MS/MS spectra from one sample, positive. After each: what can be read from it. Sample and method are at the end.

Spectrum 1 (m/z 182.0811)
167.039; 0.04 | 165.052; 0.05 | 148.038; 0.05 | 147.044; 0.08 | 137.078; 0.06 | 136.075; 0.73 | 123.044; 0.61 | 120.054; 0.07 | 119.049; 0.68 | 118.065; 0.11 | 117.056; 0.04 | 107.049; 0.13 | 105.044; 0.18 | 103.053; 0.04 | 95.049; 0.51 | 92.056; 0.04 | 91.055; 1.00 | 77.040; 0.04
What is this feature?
Tyrosine, C9H11NO3, [M+H]+, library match (level 2). SMILES NC(Cc1ccc(O)cc1)C(=O)O. Class: Organic acids and derivatives / Carboxylic acids and derivatives. It comes off at 0.4 min.
Annotated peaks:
- 91.055 C7H7+ benzyl/tropylium
- 95.049 C6H7O+ from *c1ccc(O)cc1
- 103.053 C8H7+ (loss of CH5NO3)
- 107.049 C7H7O+ hydroxybenzyl
- 118.065 C8H8N+ (loss of CH2O2 + H2O)
- 119.049 C8H7O+ (loss of CH5NO2)
- 123.044 C7H7O2+ (loss of C2H5NO)
- 136.075 C8H10NO+ tyrosine immonium
- 147.044 C9H7O2+ (loss of H2O + NH3)

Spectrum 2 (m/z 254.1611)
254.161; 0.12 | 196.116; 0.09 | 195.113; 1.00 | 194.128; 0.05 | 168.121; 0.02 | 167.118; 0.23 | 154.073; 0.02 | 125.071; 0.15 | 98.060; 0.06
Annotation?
The ion is C11H20N5O2+. Likely class: Carboxylic acids and derivatives. It comes off at 0.4 min.
Annotated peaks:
- 98.060 C5H8NO+ (loss of C6H12N4O)
- 125.071 C6H9N2O+ (loss of C5H11N3O)
- 167.118 C9H15N2O+ (loss of C2H5N3O)
- 194.128 C10H16N3O+ (loss of CH4N2O)
- 195.113 C10H15N2O2+ (loss of CH5N3)
- 254.161 C11H20N5O2+ (precursor)

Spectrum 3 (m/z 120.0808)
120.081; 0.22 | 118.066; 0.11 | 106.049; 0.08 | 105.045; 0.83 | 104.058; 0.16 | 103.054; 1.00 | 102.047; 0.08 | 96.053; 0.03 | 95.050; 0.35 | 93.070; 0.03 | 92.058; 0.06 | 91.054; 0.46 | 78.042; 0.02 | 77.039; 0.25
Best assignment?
The ion is C8H10N+. It comes off at 0.5 min.
Annotated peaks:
- 77.039 C6H5+ (loss of C2H5N)
- 91.054 C7H7+ (loss of CH3N)
- 103.054 C8H7+ (loss of NH3)
- 120.081 C8H10N+ (precursor)

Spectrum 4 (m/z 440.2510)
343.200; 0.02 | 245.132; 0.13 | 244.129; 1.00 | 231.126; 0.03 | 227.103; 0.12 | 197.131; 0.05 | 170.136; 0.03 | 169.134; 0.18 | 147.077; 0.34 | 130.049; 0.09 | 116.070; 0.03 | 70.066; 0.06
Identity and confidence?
C20H34N5O6+; most likely C20H33N5O6 as [M+H]+. No structure assigned. Likely class: Polypeptides. It comes off at 0.6 min.
Annotated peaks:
- 130.049 C5H8NO3+
- 147.077 C5H11N2O3+
- 169.134 C9H17N2O+
- 227.103 C10H15N2O4+
- 244.129 C10H18N3O4+ (loss of C10H16N2O2)
Ranked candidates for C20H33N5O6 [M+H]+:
- 0.24 CC(C)C(NC(=O)C1CCCN1)C(=O)N1CCCC1C(=O)NC(CCC(N)=O)C(=O)O (in silico)
- 0.76 something else

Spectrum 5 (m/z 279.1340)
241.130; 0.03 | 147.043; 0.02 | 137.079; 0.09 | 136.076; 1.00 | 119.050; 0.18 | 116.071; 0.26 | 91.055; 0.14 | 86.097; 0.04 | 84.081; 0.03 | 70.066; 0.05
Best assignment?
[M+H]+ of tyrosyl-proline (C14H18N2O4); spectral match. NC(Cc1ccc(O)cc1)C(=O)N1CCCC1C(=O)O. Belongs to Organic acids and derivatives / Carboxylic acids and derivatives. It comes off at 0.7 min.
Annotated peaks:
- 91.055 C7H7+ benzyl/tropylium
- 116.071 C5H10NO2+ from *N1CCCC1C(=O)O
- 119.050 C8H7O+ (loss of C6H12N2O3)
- 136.076 C8H10NO+ tyrosine immonium

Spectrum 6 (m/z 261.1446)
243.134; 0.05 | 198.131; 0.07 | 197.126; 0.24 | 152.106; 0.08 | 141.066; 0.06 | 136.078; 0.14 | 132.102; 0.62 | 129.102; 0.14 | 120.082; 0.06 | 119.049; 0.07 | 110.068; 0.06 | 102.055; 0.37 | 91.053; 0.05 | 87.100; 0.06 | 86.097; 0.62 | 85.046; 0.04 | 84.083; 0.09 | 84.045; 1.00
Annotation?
C11H21N2O5+; most likely C11H20N2O5 as [M+H]+. No structure assigned. Likely class: Carboxylic acids and derivatives. It comes off at 0.7 min.
Annotated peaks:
- 84.045 C4H6NO+ (loss of C7H15NO4)
- 86.097 C5H12N+ (loss of C6H9NO5)
- 102.055 C4H8NO2+ (loss of C7H13NO3)
- 119.049 C8H7O+ (loss of C3H14N2O4)
- 129.102 C6H13N2O+ (loss of C5H8O4)
- 132.102 C6H14NO2+ (loss of C5H7NO3)
- 141.066 C6H9N2O2+ (loss of C5H12O3)
- 152.106 C9H14NO+ (loss of C2H7NO4)
- 243.134 C11H19N2O4+ (loss of H2O)
Ranked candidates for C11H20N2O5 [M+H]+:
- 0.50 Glu-Leu, CC(C)CC(NC(=O)C(N)CCC(=O)O)C(=O)O
- 0.04 glutamylisoleucine, CCC(C)C(NC(=O)C(N)CCC(=O)O)C(=O)O
- 0.46 something else

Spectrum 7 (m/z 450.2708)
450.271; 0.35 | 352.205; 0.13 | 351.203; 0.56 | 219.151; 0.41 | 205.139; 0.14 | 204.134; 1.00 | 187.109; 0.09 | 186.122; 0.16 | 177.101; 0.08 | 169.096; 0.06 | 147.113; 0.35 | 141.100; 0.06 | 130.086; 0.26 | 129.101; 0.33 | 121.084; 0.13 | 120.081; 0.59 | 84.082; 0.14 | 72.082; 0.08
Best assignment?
C22H36N5O5+; most likely C22H35N5O5 as [M+H]+. No structure assigned. Likely class: Polypeptides. It comes off at 0.8 min.
Annotated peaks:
- 84.082 C5H10N+
- 120.081 C8H10N+
- 130.086 C6H12NO2+
- 147.113 C6H15N2O2+
- 169.096 C8H13N2O2+
- 187.109 C8H15N2O3+
- 204.134 C8H18N3O3+
- 351.203 C17H27N4O4+ (loss of C5H9NO)
- 450.271 C22H36N5O5+ (precursor)
Ranked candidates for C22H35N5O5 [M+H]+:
- 0.22 CC(C)C(N)C(=O)NC(Cc1ccccc1)C(=O)NCC(=O)NC(CCCCN)C(=O)O (in silico)
- 0.78 something else

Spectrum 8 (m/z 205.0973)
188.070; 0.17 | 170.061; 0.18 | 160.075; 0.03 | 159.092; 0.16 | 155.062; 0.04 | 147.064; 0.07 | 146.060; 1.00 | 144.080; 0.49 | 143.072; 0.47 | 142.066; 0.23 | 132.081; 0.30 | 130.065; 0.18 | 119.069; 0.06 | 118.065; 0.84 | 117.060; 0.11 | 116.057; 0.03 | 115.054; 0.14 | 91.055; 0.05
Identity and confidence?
Putatively Tryptophan (C11H12N2O2, [M+H]+): NC(Cc1c[nH]c2ccccc12)C(=O)O. Belongs to Organoheterocyclic compounds / Indoles and derivatives. It comes off at 0.9 min.
Annotated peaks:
- 91.055 C7H7+ (loss of C4H6N2O2)
- 115.054 C9H7+ (loss of C2H6N2O2)
- 118.065 C8H8N+ from *c1c[nH]c2ccccc12
- 130.065 C9H8N+ indolylmethyl (quinolinium)
- 132.081 C9H10N+ from *Cc1c[nH]c2ccccc12
- 142.066 C10H8N+ (loss of CH5NO2)
- 143.072 C10H9N+•
- 144.080 C10H10N+ (loss of CH3NO2)
- 146.060 C9H8NO+ (loss of C2H5NO)
- 159.092 C10H11N2+ tryptophan immonium
- 170.061 C11H8NO+ (loss of H2O + NH3)
- 188.070 C11H10NO2+ (loss of NH3)

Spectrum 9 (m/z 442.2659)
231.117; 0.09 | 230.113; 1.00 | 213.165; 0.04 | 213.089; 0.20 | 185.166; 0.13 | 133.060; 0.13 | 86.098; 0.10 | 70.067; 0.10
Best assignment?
C20H36N5O6+; most likely C20H35N5O6 as [M+H]+. No structure assigned. It comes off at 1.0 min.
Annotated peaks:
- 133.060 C4H9N2O3+
- 185.166 C10H21N2O+
- 213.089 C12H11N3O+•
- 230.113 C9H16N3O4+
Ranked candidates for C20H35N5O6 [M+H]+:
- 0.10 CCC(C)C(N)C(=O)NC(C(=O)N1CCCC1C(=O)NC(CC(N)=O)C(=O)O)C(C)C (in silico)
- 0.07 CC(C)CC(N)C(=O)NC(C(=O)N1CCCC1C(=O)NC(CC(N)=O)C(=O)O)C(C)C (in silico)
- 0.83 something else

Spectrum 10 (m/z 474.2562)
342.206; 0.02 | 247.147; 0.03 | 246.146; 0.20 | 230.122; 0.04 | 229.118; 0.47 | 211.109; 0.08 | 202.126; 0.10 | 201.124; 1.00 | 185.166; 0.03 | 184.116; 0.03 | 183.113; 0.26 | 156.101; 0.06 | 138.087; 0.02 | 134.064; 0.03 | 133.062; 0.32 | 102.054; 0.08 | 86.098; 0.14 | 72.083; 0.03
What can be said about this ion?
The ion is C20H36N5O8+. It comes off at 1.0 min.
Annotated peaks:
- 102.054 C4H8NO2+
- 133.062 C4H9N2O3+
- 156.101 C8H14NO2+
- 183.113 C9H15N2O2+
- 201.124 C9H17N2O3+
- 229.118 C10H17N2O4+
- 246.146 C10H20N3O4+

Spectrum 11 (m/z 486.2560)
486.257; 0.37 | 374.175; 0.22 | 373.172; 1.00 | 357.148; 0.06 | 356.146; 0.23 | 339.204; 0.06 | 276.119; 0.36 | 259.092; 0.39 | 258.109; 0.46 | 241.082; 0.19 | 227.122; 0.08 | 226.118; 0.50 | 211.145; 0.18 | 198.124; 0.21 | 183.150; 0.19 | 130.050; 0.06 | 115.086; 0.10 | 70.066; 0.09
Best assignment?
C21H36N5O8+; most likely C21H35N5O8 as [M+H]+. No structure assigned. Likely class: Polypeptides. It comes off at 1.1 min.
Annotated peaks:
- 70.066 C4H8N+
- 115.086 C5H11N2O+
- 130.050 C5H8NO3+
- 183.150 C10H19N2O+
- 198.124 C9H16N3O2+
- 211.145 C11H19N2O2+
- 226.118 C10H16N3O3+
- 241.082 C10H13N2O5+
- 258.109 C10H16N3O5+
- 259.092 C10H15N2O6+
- 276.119 C10H18N3O6+
- 356.146 C15H22N3O7+ (loss of C6H14N2O)
- 373.172 C15H25N4O7+ (loss of C6H11NO)
- 486.257 C21H36N5O8+ (precursor)
Ranked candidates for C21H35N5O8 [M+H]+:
- 0.11 CCC(C)C(N)C(=O)N1CCCC1C(=O)NC(CCC(N)=O)C(=O)NC(CCC(=O)O)C(=O)O (in silico)
- 0.06 CC(C)CC(N)C(=O)N1CCCC1C(=O)NC(CCC(N)=O)C(=O)NC(CCC(=O)O)C(=O)O (in silico)
- 0.83 something else

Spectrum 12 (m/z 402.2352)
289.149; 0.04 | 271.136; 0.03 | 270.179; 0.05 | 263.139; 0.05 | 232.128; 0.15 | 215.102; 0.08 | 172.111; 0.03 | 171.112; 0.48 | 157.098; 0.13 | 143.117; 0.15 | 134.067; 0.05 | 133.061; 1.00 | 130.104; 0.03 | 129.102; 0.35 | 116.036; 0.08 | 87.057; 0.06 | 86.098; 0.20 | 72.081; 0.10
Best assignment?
C17H32N5O6+; most likely C17H31N5O6 as [M+H]+. No structure assigned. Likely class: Polypeptides. It comes off at 1.2 min.
Annotated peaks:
- 72.081 C4H10N+
- 129.102 C6H13N2O+
- 133.061 C4H9N2O3+
- 143.117 C7H15N2O+
- 157.098 C7H13N2O2+
- 171.112 C8H15N2O2+
- 215.102 C9H15N2O4+ (loss of C8H17N3O2)
- 263.139 C14H19N2O3+ (loss of C3H13N3O3)
Ranked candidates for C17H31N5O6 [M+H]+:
- 0.07 CC(C)CC(N)C(=O)NCC(=O)NC(C(=O)NC(CC(N)=O)C(=O)O)C(C)C (in silico)
- 0.06 CCC(C)C(N)C(=O)NCC(=O)NC(C(=O)NC(CC(N)=O)C(=O)O)C(C)C (in silico)
- 0.87 something else

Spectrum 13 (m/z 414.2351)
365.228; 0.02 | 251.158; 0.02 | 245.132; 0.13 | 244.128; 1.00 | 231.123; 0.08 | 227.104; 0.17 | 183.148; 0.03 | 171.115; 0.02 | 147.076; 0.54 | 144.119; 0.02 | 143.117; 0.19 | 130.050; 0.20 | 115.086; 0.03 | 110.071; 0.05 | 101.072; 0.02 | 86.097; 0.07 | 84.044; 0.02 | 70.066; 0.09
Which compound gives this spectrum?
C18H32N5O6+; most likely C18H31N5O6 as [M+H]+. No structure assigned. Likely class: Polypeptides. It comes off at 1.3 min.
Annotated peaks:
- 110.071 C5H8N3+
- 130.050 C5H8NO3+
- 143.117 C7H15N2O+
- 147.076 C5H11N2O3+
- 227.104 C10H15N2O4+ (loss of C8H17N3O2)
- 231.123 C11H19O5+ (loss of C7H13N5O)
- 244.128 C10H18N3O4+ (loss of C8H14N2O2)
Ranked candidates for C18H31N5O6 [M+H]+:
- 0.06 CC(C)CC(NC(=O)CN)C(=O)N1CCCC1C(=O)NC(CCC(N)=O)C(=O)O (in silico)
- 0.05 CCC(C)C(NC(=O)CN)C(=O)N1CCCC1C(=O)NC(CCC(N)=O)C(=O)O (in silico)
- 0.89 something else

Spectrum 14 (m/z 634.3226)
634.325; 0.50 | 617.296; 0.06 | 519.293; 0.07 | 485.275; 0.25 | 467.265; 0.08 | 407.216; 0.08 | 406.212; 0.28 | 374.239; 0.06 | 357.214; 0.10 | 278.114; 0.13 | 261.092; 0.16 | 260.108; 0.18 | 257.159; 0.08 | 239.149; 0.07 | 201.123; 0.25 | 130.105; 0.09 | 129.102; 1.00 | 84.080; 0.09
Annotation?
C26H48N7O9S+; most likely C26H47N7O9S as [M+H]+. No structure assigned. Likely class: Polypeptides. It comes off at 1.4 min.
Annotated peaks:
- 84.080 C5H10N+
- 129.102 C6H13N2O+
- 201.123 C9H17N2O3+
- 239.149 C10H23O6+
- 278.114 C13H16N3O4+
- 357.214 C16H29N4O5+
- 519.293 C25H39N6O6+ (loss of CH9NO3S)
- 617.296 C26H45N6O9S+ (loss of NH3)
- 634.325 C26H48N7O9S+ (precursor)

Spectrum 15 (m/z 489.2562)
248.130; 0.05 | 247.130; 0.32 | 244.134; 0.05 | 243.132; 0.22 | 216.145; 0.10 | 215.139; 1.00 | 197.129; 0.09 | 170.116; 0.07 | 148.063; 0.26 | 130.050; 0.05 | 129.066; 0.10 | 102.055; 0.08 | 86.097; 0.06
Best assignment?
The ion is C21H37N4O9+. Likely class: Polypeptides. It comes off at 1.6 min.
Annotated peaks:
- 86.097 C5H12N+
- 102.055 C4H8NO2+
- 129.066 C5H9N2O2+
- 130.050 C5H8NO3+
- 148.063 C8H8N2O+•
- 197.129 C10H17N2O2+
- 215.139 C10H19N2O3+
- 247.130 C10H19N2O5+

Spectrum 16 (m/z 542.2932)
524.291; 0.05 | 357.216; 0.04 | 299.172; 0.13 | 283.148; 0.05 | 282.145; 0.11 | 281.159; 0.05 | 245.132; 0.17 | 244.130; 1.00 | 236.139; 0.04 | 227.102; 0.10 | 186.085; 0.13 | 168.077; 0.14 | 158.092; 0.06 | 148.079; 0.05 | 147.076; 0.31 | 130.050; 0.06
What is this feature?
C23H40N7O8+; most likely C23H39N7O8 as [M+H]+. No structure assigned. Likely class: Polypeptides. It comes off at 1.9 min.
Annotated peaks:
- 130.050 C5H8NO3+
- 147.076 C5H11N2O3+
- 158.092 C6H12N3O2+
- 168.077 C7H10N3O2+
- 227.102 C8H13N5O3+•
- 236.139 C12H18N3O2+
- 282.145 C13H20N3O4+
Ranked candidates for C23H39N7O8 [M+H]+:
- 0.10 CC(C)CC(NC(=O)CNC(=O)C(N)CCC(N)=O)C(=O)N1CCCC1C(=O)NC(CCC(N)=O)C(=O)O (in silico)
- 0.03 CCC(C)C(NC(=O)CNC(=O)C(N)CCC(N)=O)C(=O)N1CCCC1C(=O)NC(CCC(N)=O)C(=O)O (in silico)
- 0.87 something else

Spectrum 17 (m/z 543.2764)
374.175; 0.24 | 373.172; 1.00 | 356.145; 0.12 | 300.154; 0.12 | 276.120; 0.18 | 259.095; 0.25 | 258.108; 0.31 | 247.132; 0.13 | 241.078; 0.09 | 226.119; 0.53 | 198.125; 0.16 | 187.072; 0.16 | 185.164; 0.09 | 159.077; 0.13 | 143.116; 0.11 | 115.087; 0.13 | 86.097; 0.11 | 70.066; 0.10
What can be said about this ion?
C23H39N6O9+; most likely C23H38N6O9 as [M+H]+. No structure assigned. It comes off at 2.3 min.
Annotated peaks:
- 70.066 C4H8N+
- 86.097 C5H12N+
- 115.087 C5H11N2O+
- 159.077 C6H11N2O3+
- 185.164 C10H21N2O+
- 226.119 C10H16N3O3+
- 241.078 C5H13N4O7+
- 247.132 C13H17N3O2+•
- 258.108 C10H16N3O5+
- 259.095 C13H13N3O3+•
- 276.120 C10H18N3O6+
- 300.154 C11H20N6O4+•
- 356.145 C15H22N3O7+ (loss of C8H17N3O2)
- 373.172 C15H25N4O7+ (loss of C8H14N2O2)

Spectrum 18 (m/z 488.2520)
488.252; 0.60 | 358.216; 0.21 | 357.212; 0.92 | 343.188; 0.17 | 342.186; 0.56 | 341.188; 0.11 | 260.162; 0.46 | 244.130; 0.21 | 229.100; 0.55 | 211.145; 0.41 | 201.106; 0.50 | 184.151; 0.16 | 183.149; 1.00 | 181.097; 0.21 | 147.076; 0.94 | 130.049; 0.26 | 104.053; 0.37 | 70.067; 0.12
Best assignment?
C21H38N5O6S+; most likely C21H37N5O6S as [M+H]+. No structure assigned. Likely class: Polypeptides. It comes off at 2.8 min.
Annotated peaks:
- 104.053 C4H10NS+
- 130.049 C5H8NO3+
- 147.076 C5H11N2O3+
- 181.097 C9H13N2O2+
- 183.149 C10H19N2O+
- 201.106 C9H17N2OS+
- 211.145 C11H19N2O2+
- 229.100 C10H17N2O2S+
- 244.130 C10H18N3O4+
- 342.186 C18H30O4S+•
- 488.252 C21H38N5O6S+ (precursor)
Ranked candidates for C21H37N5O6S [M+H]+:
- 0.11 CSCCC(N)C(=O)N1CCCC1C(=O)NC(CC(C)C)C(=O)NC(CCC(N)=O)C(=O)O (in silico)
- 0.06 CCC(C)C(NC(=O)C1CCCN1C(=O)C(N)CCSC)C(=O)NC(CCC(N)=O)C(=O)O (in silico)
- 0.83 something else

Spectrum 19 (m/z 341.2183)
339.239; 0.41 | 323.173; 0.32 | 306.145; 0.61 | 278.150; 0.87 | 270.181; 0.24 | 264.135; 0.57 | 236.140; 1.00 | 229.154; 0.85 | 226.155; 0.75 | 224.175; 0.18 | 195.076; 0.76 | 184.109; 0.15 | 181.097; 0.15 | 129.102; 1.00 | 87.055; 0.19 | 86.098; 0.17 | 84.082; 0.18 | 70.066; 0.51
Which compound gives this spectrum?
C16H29N4O4+; most likely C16H28N4O4 as [M+H]+. No structure assigned. It comes off at 3.7 min.
Annotated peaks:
- 70.066 C4H8N+
- 84.082 C5H10N+
- 87.055 C3H7N2O+
- 129.102 C6H13N2O+
- 181.097 C9H13N2O2+ (loss of C7H16N2O2)
- 184.109 C8H14N3O2+ (loss of C8H15NO2)
- 195.076 C9H11N2O3+ (loss of C7H18N2O)
- 224.175 C12H22N3O+ (loss of C4H7NO3)
- 226.155 C11H20N3O2+ (loss of C5H9NO2)
- 229.154 C11H21N2O3+ (loss of C5H8N2O)
- 236.140 C12H18N3O2+ (loss of C4H11NO2)
- 264.135 C13H18N3O3+ (loss of C3H11NO)
- 270.181 C13H24N3O3+ (loss of C3H5NO)
- 278.150 C14H20N3O3+ (loss of C2H9NO)

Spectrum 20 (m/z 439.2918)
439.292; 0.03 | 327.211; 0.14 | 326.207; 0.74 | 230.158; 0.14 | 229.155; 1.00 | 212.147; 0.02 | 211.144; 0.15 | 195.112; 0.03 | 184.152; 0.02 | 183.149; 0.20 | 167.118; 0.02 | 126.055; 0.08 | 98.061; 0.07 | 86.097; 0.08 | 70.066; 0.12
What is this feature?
C22H39N4O5+; most likely C22H38N4O5 as [M+H]+. No structure assigned. Likely class: Polypeptides. It comes off at 3.8 min.
Annotated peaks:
- 86.097 C5H12N+
- 98.061 C5H8NO+
- 126.055 C6H8NO2+
- 183.149 C10H19N2O+
- 211.144 C11H19N2O2+
- 229.155 C11H21N2O3+
- 326.207 C16H28N3O4+ (loss of C6H11NO)
- 439.292 C22H39N4O5+ (precursor)
Ranked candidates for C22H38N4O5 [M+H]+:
- 0.13 CC(C)CC(N)C(=O)N1CCCC1C(=O)N1CCCC1C(=O)NC(CC(C)C)C(=O)O
- 0.06 CCC(C)C(N)C(=O)N1CCCC1C(=O)N1CCCC1C(=O)NC(CC(C)C)C(=O)O (in silico)
- 0.05 CCC(C)C(N)C(=O)N1CCCC1C(=O)N1CCCC1C(=O)NC(C(=O)O)C(C)CC (in silico)
- 0.04 CCC(C)C(NC(=O)C1CCCN1C(=O)C1CCCN1C(=O)C(N)CC(C)C)C(=O)O (in silico)
- 0.72 something else

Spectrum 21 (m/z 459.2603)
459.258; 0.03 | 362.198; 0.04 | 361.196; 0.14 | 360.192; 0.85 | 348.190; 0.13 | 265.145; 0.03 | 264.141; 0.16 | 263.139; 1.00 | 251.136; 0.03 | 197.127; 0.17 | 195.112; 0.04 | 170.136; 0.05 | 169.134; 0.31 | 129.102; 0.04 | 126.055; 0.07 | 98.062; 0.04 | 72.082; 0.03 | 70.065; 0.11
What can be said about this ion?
C24H35N4O5+; most likely C24H34N4O5 as [M+H]+. No structure assigned. Likely class: Polypeptides. It comes off at 3.8 min.
Annotated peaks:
- 70.065 C4H8N+
- 126.055 C6H8NO2+
- 169.134 C9H17N2O+
- 195.112 C10H15N2O2+
- 263.139 C14H19N2O3+ (loss of C10H16N2O2)
- 360.192 C19H26N3O4+ (loss of C5H9NO)
- 459.258 C24H35N4O5+ (precursor)
Ranked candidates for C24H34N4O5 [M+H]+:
- 0.22 CC(C)C(N)C(=O)N1CCCC1C(=O)N1CCCC1C(=O)NC(Cc1ccccc1)C(=O)O (in silico)
- 0.78 something else

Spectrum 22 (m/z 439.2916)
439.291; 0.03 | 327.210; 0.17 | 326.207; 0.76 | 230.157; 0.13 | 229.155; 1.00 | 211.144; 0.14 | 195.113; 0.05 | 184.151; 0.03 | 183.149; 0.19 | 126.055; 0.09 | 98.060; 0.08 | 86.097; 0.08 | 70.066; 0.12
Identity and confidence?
C22H39N4O5+; most likely C22H38N4O5 as [M+H]+. No structure assigned. Likely class: Polypeptides. It comes off at 3.8 min.
Annotated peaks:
- 86.097 C5H12N+
- 98.060 C5H8NO+
- 126.055 C6H8NO2+
- 183.149 C10H19N2O+
- 195.113 C10H15N2O2+
- 211.144 C11H19N2O2+
- 229.155 C11H21N2O3+
- 326.207 C16H28N3O4+ (loss of C6H11NO)
- 439.291 C22H39N4O5+ (precursor)
Ranked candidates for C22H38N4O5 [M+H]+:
- 0.13 CC(C)CC(N)C(=O)N1CCCC1C(=O)N1CCCC1C(=O)NC(CC(C)C)C(=O)O
- 0.06 CCC(C)C(N)C(=O)N1CCCC1C(=O)N1CCCC1C(=O)NC(CC(C)C)C(=O)O (in silico)
- 0.05 CCC(C)C(N)C(=O)N1CCCC1C(=O)N1CCCC1C(=O)NC(C(=O)O)C(C)CC (in silico)
- 0.04 CCC(C)C(NC(=O)C1CCCN1C(=O)C1CCCN1C(=O)C(N)CC(C)C)C(=O)O (in silico)
- 0.72 something else

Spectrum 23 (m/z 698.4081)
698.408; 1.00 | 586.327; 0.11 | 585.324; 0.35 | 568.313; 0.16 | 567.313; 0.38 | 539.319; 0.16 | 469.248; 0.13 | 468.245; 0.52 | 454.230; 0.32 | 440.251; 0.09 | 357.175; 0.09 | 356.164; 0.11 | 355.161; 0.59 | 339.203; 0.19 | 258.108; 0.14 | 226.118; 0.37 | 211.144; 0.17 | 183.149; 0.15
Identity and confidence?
C32H56N7O10+; most likely C32H55N7O10 as [M+H]+. No structure assigned. Likely class: Carboxylic acids and derivatives. It comes off at 3.9 min.
Annotated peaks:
- 183.149 C10H19N2O+
- 211.144 C11H19N2O2+
- 226.118 C10H16N3O3+
- 258.108 C10H16N3O5+
- 339.203 C16H27N4O4+
- 355.161 C15H23N4O6+
- 357.175 C14H29O10+
- 440.251 C20H34N5O6+
- 454.230 C20H32N5O7+
- 468.245 C21H34N5O7+
- 539.319 C25H43N6O7+ (loss of C7H13NO3)
- 567.313 C26H43N6O8+ (loss of C6H13NO2)
- 585.324 C26H45N6O9+ (loss of C6H11NO)
- 698.408 C32H56N7O10+ (precursor)

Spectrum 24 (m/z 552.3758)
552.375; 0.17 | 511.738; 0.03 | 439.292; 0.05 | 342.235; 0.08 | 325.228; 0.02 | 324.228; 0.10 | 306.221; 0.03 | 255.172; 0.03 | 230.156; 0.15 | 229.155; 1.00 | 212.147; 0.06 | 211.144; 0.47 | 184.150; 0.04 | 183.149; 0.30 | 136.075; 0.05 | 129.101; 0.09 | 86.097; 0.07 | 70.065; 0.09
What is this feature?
C28H50N5O6+; most likely C28H49N5O6 as [M+H]+. No structure assigned. It comes off at 4.5 min.
Annotated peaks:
- 70.065 C4H8N+
- 86.097 C5H12N+
- 129.101 C6H13N2O+
- 136.075 C8H10NO+
- 183.149 C10H19N2O+
- 211.144 C11H19N2O2+
- 229.155 C11H21N2O3+
- 324.228 C17H30N3O3+
- 342.235 C12H32N5O6+
- 439.292 C22H39N4O5+ (loss of C6H11NO)
- 552.375 C28H50N5O6+ (precursor)
Ranked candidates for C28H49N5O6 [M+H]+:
- 0.33 CC(C)CC(N)C(=O)N1CCCC1C(=O)NC(CC(C)C)C(=O)N1CCCC1C(=O)NC(CC(C)C)C(=O)O
- 0.10 CCC(C)C(N)C(=O)N1CCCC1C(=O)NC(C(=O)N1CCCC1C(=O)NC(C(=O)O)C(C)CC)C(C)CC (in silico)
- 0.57 something else

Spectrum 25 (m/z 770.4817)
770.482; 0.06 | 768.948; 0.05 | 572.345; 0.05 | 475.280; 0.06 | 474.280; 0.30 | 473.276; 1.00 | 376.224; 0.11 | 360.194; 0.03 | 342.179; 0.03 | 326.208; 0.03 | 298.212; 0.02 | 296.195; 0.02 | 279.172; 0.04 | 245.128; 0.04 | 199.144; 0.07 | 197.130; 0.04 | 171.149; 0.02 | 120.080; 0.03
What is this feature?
C40H64N7O8+; most likely C40H63N7O8 as [M+H]+. No structure assigned. Likely class: Polypeptides. It comes off at 4.8 min.
Annotated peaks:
- 199.144 C10H19N2O2+
- 245.128 C14H17N2O2+
- 473.276 C25H37N4O5+
- 572.345 C30H46N5O6+ (loss of C10H18N2O2)
- 770.482 C40H64N7O8+ (precursor)
Ranked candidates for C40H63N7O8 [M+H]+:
- 0.15 CC(C)CC(NC(=O)C(Cc1ccccc1)NC(=O)C1CCCN1C(=O)C1CCCN1C(=O)C(NC(=O)C(NC(=O)C(N)C(C)C)C(C)C)C(C)C)C(=O)O (in silico)
- 0.85 something else

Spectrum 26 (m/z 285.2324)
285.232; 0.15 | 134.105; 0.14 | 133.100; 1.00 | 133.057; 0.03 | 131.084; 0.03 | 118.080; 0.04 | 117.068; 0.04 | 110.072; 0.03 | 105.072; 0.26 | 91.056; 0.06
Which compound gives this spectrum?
The ion is C19H29N2+. It comes off at 5.7 min.
Annotated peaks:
- 133.100 C10H13+ (loss of C9H16N2)
- 285.232 C19H29N2+ (precursor)
Ranked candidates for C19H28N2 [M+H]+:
- 0.18 CC(C)c1ccc(C2N3CC4(C)CN2CC(C)(C3)C4)cc1
- 0.82 something else

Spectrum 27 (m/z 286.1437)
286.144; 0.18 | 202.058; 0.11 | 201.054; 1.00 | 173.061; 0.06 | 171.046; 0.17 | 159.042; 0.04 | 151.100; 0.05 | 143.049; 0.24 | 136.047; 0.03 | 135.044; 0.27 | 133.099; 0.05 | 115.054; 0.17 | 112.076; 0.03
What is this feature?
[M+H]+ of Piperine (C17H19NO3); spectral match. O=C(C=CC=Cc1ccc2c(c1)OCO2)N1CCCCC1. Compound class: Alkaloids and derivatives. It comes off at 6.0 min.
Annotated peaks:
- 115.054 C9H7+ (loss of C8H13NO3)
- 135.044 C8H7O2+ (loss of C9H13NO)
- 143.049 C10H7O+ (loss of C7H13NO2)
- 173.061 C11H9O2+ from *C=CC=Cc1ccc2c(c1)OCO2
- 201.054 C12H9O3+ from *C(=O)C=CC=Cc1ccc2c(c1)OCO2
- 286.144 C17H20NO3+ (precursor)

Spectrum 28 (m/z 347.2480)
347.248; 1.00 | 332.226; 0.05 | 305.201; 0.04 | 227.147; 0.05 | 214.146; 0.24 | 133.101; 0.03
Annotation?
The ion is C24H31N2+. It comes off at 6.3 min.
Annotated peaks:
- 133.101 C10H13+
- 214.146 C14H18N2+•
- 305.201 C21H25N2+ (loss of C3H6)
- 332.226 C23H28N2+•
- 347.248 C24H31N2+ (precursor)
Ranked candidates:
- 0.10 Cc1cc(C)c(C[n+]2cn(-c3c(C)cc(C)cc3C)c(C)c2C)c(C)c1 as [M]+
- 0.05 Cc1cc(C)c(C[n+]2cn(-c3ccccc3C(C)C)c(C)c2C)c(C)c1 as [M]+
- 0.04 Cc1cc(C)cc(CC2=NN=C(CCc3ccccc3C(C)C)C2C)c1 as [M+H]+
- 0.81 something else

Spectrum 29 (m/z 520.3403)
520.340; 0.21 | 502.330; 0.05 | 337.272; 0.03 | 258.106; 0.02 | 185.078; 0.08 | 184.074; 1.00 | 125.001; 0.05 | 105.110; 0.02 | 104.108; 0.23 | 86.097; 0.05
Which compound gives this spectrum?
LPC 18:2, C26H50NO7P, [M+H]+; lysophosphatidylcholine by its class-specific fragments. The chain is known only by its carbons and double bonds. It comes off at 6.8 min.
Annotated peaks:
- 86.097 C5H12N+
- 104.108 C5H14NO+
- 125.001 C2H6O4P+
- 184.074 C5H15NO4P+
- 502.330 C26H49NO6P+ (loss of H2O)
- 520.340 C26H51NO7P+ (precursor)

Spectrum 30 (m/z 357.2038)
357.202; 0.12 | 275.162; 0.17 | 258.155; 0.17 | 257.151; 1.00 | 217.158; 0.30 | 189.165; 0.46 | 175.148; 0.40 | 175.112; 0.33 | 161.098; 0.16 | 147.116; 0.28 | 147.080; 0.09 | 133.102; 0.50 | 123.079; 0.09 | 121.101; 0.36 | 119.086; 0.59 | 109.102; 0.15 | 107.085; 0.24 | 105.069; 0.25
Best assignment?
C20H30NaO4+; most likely C20H30O4 as [M+Na]+. No structure assigned. It comes off at 7.0 min.
Annotated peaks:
- 107.085 C8H11+
- 109.102 C8H13+
- 119.086 C9H11+
- 121.101 C9H13+
- 123.079 C6H12NaO+
- 133.102 C10H13+
- 147.080 C10H11O+
- 147.116 C11H15+
- 175.112 C12H15O+ (loss of C8H15NaO3)
- 175.148 C13H19+ (loss of C7H11NaO4)
- 189.165 C14H21+ (loss of C6H9NaO4)
- 217.158 C15H21O+ (loss of C5H9NaO3)
- 257.151 C15H22NaO2+ (loss of C5H8O2)
- 275.162 C15H24NaO3+ (loss of C5H6O)
- 357.202 C20H30NaO4+ (precursor)
Ranked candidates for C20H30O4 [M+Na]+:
- 0.18 Crispanone, CC=C(C)C(=O)OC1C=C(C)CCC2(O)C(C(C)C)CC(=O)C12C
- 0.09 Lapidine, CC=C(C)C(=O)OC1CC(C)=CC(=O)C2(C)CCC(O)(C(C)C)C12
- 0.73 something else

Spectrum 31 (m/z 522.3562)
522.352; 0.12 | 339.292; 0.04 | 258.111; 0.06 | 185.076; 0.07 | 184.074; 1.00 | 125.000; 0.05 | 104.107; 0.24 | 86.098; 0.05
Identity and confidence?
[M+H]+ of LPC 18:1, C26H52NO7P (rule-based lipid annotation). It comes off at 7.2 min.
Annotated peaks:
- 104.107 C5H14NO+
- 125.000 C2H6O4P+
- 184.074 C5H15NO4P+
- 522.352 C26H53NO7P+ (precursor)

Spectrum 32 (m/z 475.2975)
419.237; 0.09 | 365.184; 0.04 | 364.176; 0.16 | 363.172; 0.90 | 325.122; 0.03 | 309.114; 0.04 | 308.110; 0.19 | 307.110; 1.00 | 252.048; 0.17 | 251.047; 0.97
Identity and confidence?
C28H44O4P+; most likely C28H43O4P as [M+H]+. No structure assigned. Likely class: Organic phosphoric acids and derivatives. It comes off at 8.4 min.
Annotated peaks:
- 251.047 C12H12O4P+
- 307.110 C16H20O4P+ (loss of C12H24)
- 363.172 C20H28O4P+ (loss of C8H16)
Ranked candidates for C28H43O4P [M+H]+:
- 0.30 bis(2,4-ditert-butylphenyl) hydrogen phosphate, CC(C)(C)c1ccc(OP(=O)(O)Oc2ccc(C(C)(C)C)cc2C(C)(C)C)c(C(C)(C)C)c1
- 0.07 bis(2,6-ditert-butylphenyl) hydrogen phosphate, CC(C)(C)c1cccc(C(C)(C)C)c1OP(=O)(O)Oc1c(C(C)(C)C)cccc1C(C)(C)C
- 0.04 CC(C)(C)CC(C)(C)c1ccc(OP(=O)(O)Oc2ccc(C(C)(C)CC(C)(C)C)cc2)cc1
- 0.03 bis(3,5-ditert-butylphenyl) hydrogen phosphate, CC(C)(C)c1cc(OP(=O)(O)Oc2cc(C(C)(C)C)cc(C(C)(C)C)c2)cc(C(C)(C)C)c1
- 0.56 something else

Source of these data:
Source given for the study: food metagenome
Instrument: maXis
Sample: material: food and beverage; method: C18 RP-UHPLC, Bruker maXis Impact Q-TOF, positive mode LC-MS/MS; extract: ethanol
Title: Global Foodomics dataset 3500
Tags: food
Repository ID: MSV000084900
